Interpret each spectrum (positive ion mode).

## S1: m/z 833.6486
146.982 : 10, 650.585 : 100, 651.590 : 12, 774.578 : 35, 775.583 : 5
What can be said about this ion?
C47H91N2NaO6P+; most likely C47H91N2O6P as [M+Na]+. No structure assigned. Likely class: Sphingolipids. Retention 22.1 min.

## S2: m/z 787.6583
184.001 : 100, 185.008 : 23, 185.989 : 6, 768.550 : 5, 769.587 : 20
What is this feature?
Not annotated. Retention 22.3 min.

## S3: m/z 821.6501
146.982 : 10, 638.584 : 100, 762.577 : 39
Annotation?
C46H91N2NaO6P+; most likely C46H91N2O6P as [M+Na]+. No structure assigned. Retention 22.7 min.

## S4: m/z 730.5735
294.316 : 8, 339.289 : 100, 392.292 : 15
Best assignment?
The ion is C41H81NO7P+. Retention 22.9 min.

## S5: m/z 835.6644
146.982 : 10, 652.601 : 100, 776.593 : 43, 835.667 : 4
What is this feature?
Lipid SM 42:2;O2 (C47H93N2O6P, [M+Na]+); chains and positions are not fixed. Retention 23.2 min.

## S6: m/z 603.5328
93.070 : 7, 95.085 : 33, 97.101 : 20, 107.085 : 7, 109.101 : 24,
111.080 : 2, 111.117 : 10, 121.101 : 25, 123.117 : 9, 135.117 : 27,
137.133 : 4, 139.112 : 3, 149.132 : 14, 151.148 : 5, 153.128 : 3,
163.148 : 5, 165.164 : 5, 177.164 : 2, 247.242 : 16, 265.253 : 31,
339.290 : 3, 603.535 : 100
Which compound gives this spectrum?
C39H71O4+; most likely C39H72O5 as [M+H-H2O]+. No structure assigned. Retention 23.3 min.

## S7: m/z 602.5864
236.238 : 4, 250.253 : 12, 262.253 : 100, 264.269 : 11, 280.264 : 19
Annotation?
The ion is C40H76NO2+. Retention 23.6 min.

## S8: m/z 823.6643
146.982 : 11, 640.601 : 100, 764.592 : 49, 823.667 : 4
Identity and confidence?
C46H93N2NaO6P+; most likely C46H93N2O6P as [M+Na]+. No structure assigned. Retention 23.8 min.

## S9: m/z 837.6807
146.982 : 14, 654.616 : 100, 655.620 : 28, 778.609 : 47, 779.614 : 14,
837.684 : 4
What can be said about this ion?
C47H95N2NaO6P+; most likely C47H95N2O6P as [M+Na]+. No structure assigned. Likely class: Sphingolipids. Retention 24.2 min.

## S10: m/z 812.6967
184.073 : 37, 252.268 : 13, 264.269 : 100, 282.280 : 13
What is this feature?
HexCer 18:1;O2/24:0, C48H93NO8, [M+H]+; hexosylceramide by its class-specific fragments. Retention 24.4 min.

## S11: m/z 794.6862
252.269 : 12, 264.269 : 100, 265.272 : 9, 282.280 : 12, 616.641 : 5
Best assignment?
C48H92NO7+; most likely C48H93NO8 as [M+H-H2O]+. No structure assigned. Retention 24.4 min.

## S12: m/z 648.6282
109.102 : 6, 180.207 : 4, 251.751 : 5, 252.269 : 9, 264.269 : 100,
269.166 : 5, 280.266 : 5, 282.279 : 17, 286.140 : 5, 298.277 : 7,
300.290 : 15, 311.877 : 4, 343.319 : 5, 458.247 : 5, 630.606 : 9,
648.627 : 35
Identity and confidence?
Head-group and chain ions give ceramide: Cer 18:1;O2/24:1, C42H81NO3, [M+H]+. Double-bond positions are not determined. Retention 24.4 min.

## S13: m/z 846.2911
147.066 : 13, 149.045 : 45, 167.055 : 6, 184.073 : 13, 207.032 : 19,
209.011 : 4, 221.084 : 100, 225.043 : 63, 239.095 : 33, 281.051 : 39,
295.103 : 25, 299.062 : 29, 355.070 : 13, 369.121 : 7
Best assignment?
Unknown. Retention 24.4 min.

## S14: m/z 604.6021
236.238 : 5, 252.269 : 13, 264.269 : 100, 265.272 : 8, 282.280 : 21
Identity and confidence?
ceramide; Cer 18:1;O2/22:0; C40H79NO3; [M+H-H2O]+. Double-bond positions are not determined. Retention 24.4 min.

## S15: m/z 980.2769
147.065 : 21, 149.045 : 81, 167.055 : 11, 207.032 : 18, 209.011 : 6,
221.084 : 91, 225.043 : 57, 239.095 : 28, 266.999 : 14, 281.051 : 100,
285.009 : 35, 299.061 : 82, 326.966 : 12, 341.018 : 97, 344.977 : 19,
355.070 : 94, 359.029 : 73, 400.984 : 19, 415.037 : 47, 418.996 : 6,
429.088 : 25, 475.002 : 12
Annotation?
No confident match or formula. Retention 24.5 min.

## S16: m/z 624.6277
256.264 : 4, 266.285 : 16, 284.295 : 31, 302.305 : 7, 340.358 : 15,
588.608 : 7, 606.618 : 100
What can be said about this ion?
C40H81NO3, seen as [M+H]+: Cer 40:0;O2. Only the total of carbons and double bonds is known. Retention 24.7 min.

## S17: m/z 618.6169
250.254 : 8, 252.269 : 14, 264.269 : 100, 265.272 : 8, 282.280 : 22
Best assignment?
Cer 18:1;O2/23:0, C41H81NO3, [M+H-H2O]+; ceramide by its class-specific fragments. Double-bond positions are not determined. Retention 24.8 min.

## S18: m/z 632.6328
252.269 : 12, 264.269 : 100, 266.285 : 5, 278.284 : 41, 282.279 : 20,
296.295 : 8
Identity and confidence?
[M+H-H2O]+ of Cer 42:1;O2, C42H83NO3 (rule-based lipid annotation). Retention 25.1 min.

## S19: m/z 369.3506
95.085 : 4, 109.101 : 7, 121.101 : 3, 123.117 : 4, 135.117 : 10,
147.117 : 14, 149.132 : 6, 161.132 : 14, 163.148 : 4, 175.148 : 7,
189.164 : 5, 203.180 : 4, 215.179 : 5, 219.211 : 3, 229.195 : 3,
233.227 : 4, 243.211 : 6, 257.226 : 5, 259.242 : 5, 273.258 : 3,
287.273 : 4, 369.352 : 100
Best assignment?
The ion is C27H45+. Retention 25.4 min.

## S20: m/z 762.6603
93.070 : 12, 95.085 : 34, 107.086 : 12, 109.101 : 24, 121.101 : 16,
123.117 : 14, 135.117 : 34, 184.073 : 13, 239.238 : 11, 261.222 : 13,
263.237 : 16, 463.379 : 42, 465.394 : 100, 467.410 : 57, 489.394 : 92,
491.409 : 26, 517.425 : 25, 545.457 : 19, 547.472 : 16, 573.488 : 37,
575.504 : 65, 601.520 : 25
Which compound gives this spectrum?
triacylglycerol; TG 44:3; C47H84O6; [M+NH4]+. Only the total of carbons and double bonds is known. Retention 25.5 min.

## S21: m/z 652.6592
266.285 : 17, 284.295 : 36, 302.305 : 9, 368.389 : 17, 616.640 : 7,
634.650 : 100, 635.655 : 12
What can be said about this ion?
Cer 42:0;O2, C42H85NO3, [M+H]+ (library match). Retention 25.5 min.

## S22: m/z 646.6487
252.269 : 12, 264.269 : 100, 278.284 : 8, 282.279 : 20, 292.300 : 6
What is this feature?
Cer 18:1;O2/25:0, C43H85NO3, [M+H-H2O]+; ceramide by its class-specific fragments. Retention 25.7 min.

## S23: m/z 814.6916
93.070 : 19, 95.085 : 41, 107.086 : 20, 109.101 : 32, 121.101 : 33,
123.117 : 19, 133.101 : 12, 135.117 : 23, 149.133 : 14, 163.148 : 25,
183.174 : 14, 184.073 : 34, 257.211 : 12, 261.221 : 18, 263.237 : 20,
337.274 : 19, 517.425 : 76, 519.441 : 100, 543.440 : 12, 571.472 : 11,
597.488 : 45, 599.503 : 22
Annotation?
Lipid: TG 48:5 (C51H88O6, [M+NH4]+). Retention 25.7 min.

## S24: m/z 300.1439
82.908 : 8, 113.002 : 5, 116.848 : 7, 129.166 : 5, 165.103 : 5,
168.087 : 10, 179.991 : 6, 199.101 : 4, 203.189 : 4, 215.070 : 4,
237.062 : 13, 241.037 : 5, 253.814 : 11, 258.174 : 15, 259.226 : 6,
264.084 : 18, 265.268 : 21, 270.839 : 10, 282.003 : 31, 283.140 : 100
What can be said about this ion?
Unknown. Retention 25.8 min.

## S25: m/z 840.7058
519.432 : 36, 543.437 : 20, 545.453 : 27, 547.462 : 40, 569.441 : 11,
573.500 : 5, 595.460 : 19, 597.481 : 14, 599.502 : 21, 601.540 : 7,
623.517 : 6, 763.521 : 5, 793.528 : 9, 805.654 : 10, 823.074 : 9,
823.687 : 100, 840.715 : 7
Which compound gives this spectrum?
triacylglycerol; TG 50:6; C53H90O6; [M+NH4]+. Retention 25.9 min.

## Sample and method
Acquired on: LTQ Velos ETD
Sample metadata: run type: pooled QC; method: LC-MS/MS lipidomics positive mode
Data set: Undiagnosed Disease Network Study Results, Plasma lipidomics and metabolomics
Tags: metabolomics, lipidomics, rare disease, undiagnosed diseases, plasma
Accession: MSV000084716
